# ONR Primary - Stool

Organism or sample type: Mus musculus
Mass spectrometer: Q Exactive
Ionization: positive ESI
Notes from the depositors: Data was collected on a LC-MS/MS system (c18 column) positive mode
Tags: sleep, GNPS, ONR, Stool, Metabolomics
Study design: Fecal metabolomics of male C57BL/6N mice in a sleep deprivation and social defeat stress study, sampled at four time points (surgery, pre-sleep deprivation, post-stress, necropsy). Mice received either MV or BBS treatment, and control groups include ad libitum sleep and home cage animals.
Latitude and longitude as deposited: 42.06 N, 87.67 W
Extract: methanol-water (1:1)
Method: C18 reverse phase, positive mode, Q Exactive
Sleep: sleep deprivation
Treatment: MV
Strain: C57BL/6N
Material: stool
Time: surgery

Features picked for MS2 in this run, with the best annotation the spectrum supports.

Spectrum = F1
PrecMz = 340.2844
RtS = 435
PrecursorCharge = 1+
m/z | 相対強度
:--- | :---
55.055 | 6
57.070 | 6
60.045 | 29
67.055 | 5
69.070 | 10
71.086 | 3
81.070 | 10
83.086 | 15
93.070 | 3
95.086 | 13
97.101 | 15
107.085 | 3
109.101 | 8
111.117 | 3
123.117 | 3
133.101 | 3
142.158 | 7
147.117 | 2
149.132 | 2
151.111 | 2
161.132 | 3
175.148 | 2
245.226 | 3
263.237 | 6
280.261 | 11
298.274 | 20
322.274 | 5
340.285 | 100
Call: The ion is C20H38NO3+. Estimated probability 1.00.

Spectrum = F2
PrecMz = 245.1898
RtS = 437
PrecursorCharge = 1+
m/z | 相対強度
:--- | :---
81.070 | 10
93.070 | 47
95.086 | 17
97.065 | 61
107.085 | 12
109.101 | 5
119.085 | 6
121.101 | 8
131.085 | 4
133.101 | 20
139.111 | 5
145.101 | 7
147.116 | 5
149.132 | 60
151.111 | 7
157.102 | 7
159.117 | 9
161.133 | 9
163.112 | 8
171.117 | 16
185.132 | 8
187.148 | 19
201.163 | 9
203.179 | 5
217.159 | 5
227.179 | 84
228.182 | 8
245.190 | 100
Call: The ion is C17H25O+. Estimated probability 1.00.

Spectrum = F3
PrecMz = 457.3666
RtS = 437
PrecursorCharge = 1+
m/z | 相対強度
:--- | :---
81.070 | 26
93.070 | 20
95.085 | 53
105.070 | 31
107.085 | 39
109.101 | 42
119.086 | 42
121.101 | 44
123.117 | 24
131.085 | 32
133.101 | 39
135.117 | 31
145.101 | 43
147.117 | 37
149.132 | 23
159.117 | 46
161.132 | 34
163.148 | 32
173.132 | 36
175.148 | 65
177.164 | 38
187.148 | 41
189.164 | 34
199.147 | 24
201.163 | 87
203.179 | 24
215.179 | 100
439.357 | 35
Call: C30H49O3+; most likely C30H48O3 as [M+H]+. No structure assigned. Class: Prenol lipids. Estimated probability 0.75.

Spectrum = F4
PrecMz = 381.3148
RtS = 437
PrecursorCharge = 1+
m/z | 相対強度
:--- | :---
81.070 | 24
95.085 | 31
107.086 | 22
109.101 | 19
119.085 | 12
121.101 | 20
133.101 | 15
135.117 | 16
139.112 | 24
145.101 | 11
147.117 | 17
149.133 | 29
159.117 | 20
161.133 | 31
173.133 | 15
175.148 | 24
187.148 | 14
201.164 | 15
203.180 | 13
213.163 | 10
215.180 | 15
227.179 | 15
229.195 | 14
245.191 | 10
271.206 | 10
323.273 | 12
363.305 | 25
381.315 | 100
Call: The ion is C27H41O+. Class: Steroids and steroid derivatives. Estimated probability 0.96.

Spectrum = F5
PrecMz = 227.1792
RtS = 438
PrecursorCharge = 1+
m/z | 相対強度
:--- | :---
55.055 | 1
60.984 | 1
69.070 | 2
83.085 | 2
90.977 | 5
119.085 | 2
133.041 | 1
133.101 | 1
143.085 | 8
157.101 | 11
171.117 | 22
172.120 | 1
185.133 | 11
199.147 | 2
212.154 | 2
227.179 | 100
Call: The ion is C17H23+. Estimated probability 1.00.

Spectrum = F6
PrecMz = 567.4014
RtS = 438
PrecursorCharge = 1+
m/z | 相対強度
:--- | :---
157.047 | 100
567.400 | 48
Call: Unassigned.

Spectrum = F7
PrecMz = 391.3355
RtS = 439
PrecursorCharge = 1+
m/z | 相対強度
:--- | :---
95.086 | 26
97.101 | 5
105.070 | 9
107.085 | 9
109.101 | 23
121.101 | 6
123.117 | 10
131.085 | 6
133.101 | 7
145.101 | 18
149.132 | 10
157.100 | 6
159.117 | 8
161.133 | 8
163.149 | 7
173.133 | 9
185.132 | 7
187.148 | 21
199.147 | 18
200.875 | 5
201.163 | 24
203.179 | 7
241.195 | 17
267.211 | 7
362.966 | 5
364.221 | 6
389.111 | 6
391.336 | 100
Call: The ion is C29H43+. Another ion of the same compound would help confirm this. Estimated probability 0.97.

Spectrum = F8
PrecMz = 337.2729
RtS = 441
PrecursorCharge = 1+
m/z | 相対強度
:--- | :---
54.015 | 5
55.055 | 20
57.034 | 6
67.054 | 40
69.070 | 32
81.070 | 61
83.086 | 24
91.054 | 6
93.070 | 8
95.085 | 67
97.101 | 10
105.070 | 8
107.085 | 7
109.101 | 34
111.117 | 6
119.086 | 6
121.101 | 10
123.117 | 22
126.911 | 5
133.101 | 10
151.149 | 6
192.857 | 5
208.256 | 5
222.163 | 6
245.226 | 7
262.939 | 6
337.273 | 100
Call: The ion is C21H37O3+. Estimated probability 1.00.

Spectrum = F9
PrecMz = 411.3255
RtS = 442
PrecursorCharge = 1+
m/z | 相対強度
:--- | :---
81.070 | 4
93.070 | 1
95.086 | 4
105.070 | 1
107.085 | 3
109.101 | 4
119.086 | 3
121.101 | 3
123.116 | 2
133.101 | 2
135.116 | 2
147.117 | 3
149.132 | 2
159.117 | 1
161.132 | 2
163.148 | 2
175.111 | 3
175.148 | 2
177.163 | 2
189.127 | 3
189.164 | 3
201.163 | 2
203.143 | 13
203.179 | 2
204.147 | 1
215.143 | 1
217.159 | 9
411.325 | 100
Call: The ion is C28H43O2+. Estimated probability 0.99.

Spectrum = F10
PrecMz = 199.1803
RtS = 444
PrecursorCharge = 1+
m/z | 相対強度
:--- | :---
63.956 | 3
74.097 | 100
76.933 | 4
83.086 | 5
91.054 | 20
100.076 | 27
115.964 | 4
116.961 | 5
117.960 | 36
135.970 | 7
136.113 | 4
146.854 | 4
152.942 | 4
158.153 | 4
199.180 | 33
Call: C11H23N2O+; most likely C11H22N2O as [M+H]+. No structure assigned. Class: Organic carbonic acids and derivatives. Estimated probability 0.95.
Ranked candidates for C11H22N2O [M+H]+: 38% 3-cyclohexyl-1,1-diethylurea, CCN(CC)C(=O)NC1CCCCC1; 62% something else

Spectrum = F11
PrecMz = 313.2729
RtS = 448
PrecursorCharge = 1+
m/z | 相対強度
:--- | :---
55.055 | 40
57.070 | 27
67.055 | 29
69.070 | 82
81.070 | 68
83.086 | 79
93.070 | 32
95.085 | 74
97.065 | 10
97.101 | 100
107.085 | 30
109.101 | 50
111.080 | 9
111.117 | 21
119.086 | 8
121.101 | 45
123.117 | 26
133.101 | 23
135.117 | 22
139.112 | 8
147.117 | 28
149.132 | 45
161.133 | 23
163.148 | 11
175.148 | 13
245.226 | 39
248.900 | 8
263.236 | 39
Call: The ion is C19H37O3+. Class: Fatty Acyls. Estimated probability 1.00.

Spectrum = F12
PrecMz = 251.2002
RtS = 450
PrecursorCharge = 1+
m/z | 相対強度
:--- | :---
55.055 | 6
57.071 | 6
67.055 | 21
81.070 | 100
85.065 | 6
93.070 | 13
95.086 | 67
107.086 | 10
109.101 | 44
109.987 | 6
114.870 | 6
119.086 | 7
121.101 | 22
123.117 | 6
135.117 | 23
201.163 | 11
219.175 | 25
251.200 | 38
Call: The ion is C16H27O2+. Class: Fatty Acyls. Estimated probability 1.00.
